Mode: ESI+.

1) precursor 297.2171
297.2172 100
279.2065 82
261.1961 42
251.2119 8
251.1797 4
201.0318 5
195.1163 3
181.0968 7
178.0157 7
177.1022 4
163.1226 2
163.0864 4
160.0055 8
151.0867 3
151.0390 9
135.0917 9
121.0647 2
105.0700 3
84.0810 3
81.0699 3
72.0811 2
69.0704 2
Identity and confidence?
Ion formula C16H29N2O3+; adduct and structure open. Retention time: 3.4 min.
Fragment ions: 135.0917: C8H11N2+; 151.0390: C8H7O3+; 151.0867: C8H11N2O+; 163.0864: C9H11N2O+; 181.0968: C9H13N2O2+; 251.2119: C15H27N2O+; 261.1961: C16H25N2O+; 279.2065: C16H27N2O2+; 297.2172: C16H29N2O3+ precursor

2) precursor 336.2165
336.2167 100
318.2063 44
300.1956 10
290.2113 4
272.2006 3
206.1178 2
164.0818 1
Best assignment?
Ion C19H30NO4+, likely [M+H]+ of C19H29NO4; structure open. Retention time: 3.4 min.
Structure candidates for C19H29NO4 [M+H]+, most likely first: Cinnabaramide A, CCCCCCC1C(=O)NC2(C(O)C3C=CCCC3)C(=O)OC12C (0.28); not listed (0.72)
Fragment ions: 272.2006: C18H26NO+; 290.2113: C18H28NO2+; 300.1956: C19H26NO2+; 318.2063: C19H28NO3+; 336.2167: C19H30NO4+ precursor

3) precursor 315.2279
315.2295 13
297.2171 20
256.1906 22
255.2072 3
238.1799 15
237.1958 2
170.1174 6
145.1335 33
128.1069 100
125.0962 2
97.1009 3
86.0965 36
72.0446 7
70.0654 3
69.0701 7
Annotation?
Ion C16H31N2O4+, likely [M+H]+ of C16H30N2O4; structure open. Likely class: Fatty Acyls. Retention time: 3.2 min.
Structure candidates for C16H30N2O4 [M+H]+, most likely first: CC(=O)NCCCCCNC(=O)CCCCCCCC(=O)O (in silico) (0.22); not listed (0.78)
Fragment ions: 69.0701: C5H9+; 72.0446: C3H6NO+; 86.0965: C5H12N+; 128.1069: C7H14NO+; 145.1335: C7H17N2O+; 170.1174: C9H16NO2+; 238.1799: C14H24NO2+; 256.1906: C14H26NO3+; 297.2171: C16H29N2O3+; 315.2295: C16H31N2O4+ precursor

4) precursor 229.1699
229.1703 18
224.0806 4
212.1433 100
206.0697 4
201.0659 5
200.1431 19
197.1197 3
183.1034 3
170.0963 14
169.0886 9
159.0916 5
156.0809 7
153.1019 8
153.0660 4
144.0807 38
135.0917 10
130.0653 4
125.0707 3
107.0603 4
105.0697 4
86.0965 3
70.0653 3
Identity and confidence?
Ion C15H21N2+, likely [M+H]+ of C15H20N2; structure open. Retention time: 3.4 min.
Fragment ions: 105.0697: C8H9+; 107.0603: C6H7N2+; 135.0917: C8H11N2+; 144.0807: C10H10N+; 156.0809: C11H10N+; 159.0916: C10H11N2+; 170.0963: C12H12N+; 200.1431: C14H18N+; 212.1433: C15H18N+; 229.1703: C15H21N2+ precursor

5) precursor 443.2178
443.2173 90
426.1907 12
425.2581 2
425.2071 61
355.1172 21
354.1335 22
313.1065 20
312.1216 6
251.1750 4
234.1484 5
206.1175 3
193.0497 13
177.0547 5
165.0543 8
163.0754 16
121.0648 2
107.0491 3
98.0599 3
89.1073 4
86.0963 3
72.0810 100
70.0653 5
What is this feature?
Ion formula C24H31N2O6+; adduct and structure open. Retention time: 3.2 min.
Fragment ions: 70.0653: C4H8N+; 72.0810: C4H10N+; 163.0754: C10H11O2+; 165.0543: C9H9O3+; 177.0547: C10H9O3+; 193.0497: C10H9O4+; 234.1484: C14H20NO2+; 251.1750: C14H23N2O2+; 313.1065: C18H17O5+; 354.1335: C20H20NO5+; 355.1172: C20H19O6+; 425.2071: C24H29N2O5+; 426.1907: C24H28NO6+; 443.2173: C24H31N2O6+ precursor

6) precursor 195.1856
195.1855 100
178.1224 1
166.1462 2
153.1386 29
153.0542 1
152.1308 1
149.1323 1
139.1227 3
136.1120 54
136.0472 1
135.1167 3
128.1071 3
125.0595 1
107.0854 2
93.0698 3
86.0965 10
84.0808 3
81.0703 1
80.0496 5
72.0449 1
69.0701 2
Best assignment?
Ion formula C12H23N2+; adduct and structure open. Retention time: 3.3 min.
Fragment ions: 80.0496: C5H6N+; 84.0808: C5H10N+; 86.0965: C5H12N+; 93.0698: C7H9+; 135.1167: C10H15+; 136.1120: C9H14N+; 139.1227: C8H15N2+; 153.1386: C9H17N2+; 195.1855: C12H23N2+ precursor

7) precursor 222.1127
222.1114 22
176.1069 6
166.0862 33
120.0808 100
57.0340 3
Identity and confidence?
Level 2: C12H15NO3 | [M+H]+ | CCC(=O)NC(Cc1ccccc1)C(=O)O. Retention time: 3.2 min.
Fragment ions: 57.0340: C3H5O+; 120.0808: C8H10N+ phenylalanine immonium; 166.0862: C9H12NO2+ from *NC(Cc1ccccc1)C(=O)O; 176.1069: C11H14NO+; 222.1114: C12H16NO3+ precursor

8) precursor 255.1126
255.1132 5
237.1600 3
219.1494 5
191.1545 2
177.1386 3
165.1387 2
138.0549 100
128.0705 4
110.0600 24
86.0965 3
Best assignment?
Ion C15H15N2O2+; neutral C15H14N2O2, RDBE 10; structure open. Retention time: 3.3 min.
Fragment ions: 110.0600: C6H8NO+; 138.0549: C7H8NO2+; 255.1132: C15H15N2O2+ precursor

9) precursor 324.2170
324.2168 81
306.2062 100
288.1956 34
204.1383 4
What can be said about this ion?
Ion C18H30NO4+, likely [M+H]+ of C18H29NO4; structure open. Retention time: 3.3 min.
Fragment ions: 204.1383: C13H18NO+; 288.1956: C18H26NO2+; 306.2062: C18H28NO3+; 324.2168: C18H30NO4+ precursor

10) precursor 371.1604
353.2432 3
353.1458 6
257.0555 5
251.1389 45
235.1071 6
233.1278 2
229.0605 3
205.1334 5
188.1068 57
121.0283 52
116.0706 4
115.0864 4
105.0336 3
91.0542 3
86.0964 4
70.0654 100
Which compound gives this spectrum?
Ion C20H23N2O5+, likely [M+H]+ of C20H22N2O5; structure open. Retention time: 3.4 min.
Fragment ions: 70.0654: C4H8N+; 86.0964: C5H12N+; 115.0864: C5H11N2O+; 116.0706: C5H10NO2+; 121.0283: C7H5O2+; 188.1068: C12H14NO+; 205.1334: C12H17N2O+; 235.1071: C12H15N2O3+; 251.1389: C13H19N2O3+; 257.0555: C13H9N2O4+

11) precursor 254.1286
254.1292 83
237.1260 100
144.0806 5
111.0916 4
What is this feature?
Ion formula C15H16N3O+; adduct and structure open. Retention time: 3.2 min.
Fragment ions: 144.0806: C10H10N+; 237.1260: C15H15N3+•; 254.1292: C15H16N3O+ precursor

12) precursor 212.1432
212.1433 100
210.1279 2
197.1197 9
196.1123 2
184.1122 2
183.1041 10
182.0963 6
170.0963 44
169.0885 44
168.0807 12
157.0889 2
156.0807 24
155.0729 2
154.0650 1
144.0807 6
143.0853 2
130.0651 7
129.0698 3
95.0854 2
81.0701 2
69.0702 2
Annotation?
Ion formula C15H18N+; adduct and structure open. Retention time: 3.4 min.
Fragment ions: 69.0702: C5H9+; 95.0854: C7H11+; 129.0698: C10H9+; 130.0651: C9H8N+; 143.0853: C11H11+; 144.0807: C10H10N+; 156.0807: C11H10N+; 168.0807: C12H10N+; 169.0885: C12H11N+•; 170.0963: C12H12N+; 182.0963: C13H12N+; 183.1041: C13H13N+•; 184.1122: C13H14N+; 197.1197: C14H15N+•; 212.1433: C15H18N+ precursor

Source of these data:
Source given for the study: environmental samples
Instrument: Q Exactive
Sample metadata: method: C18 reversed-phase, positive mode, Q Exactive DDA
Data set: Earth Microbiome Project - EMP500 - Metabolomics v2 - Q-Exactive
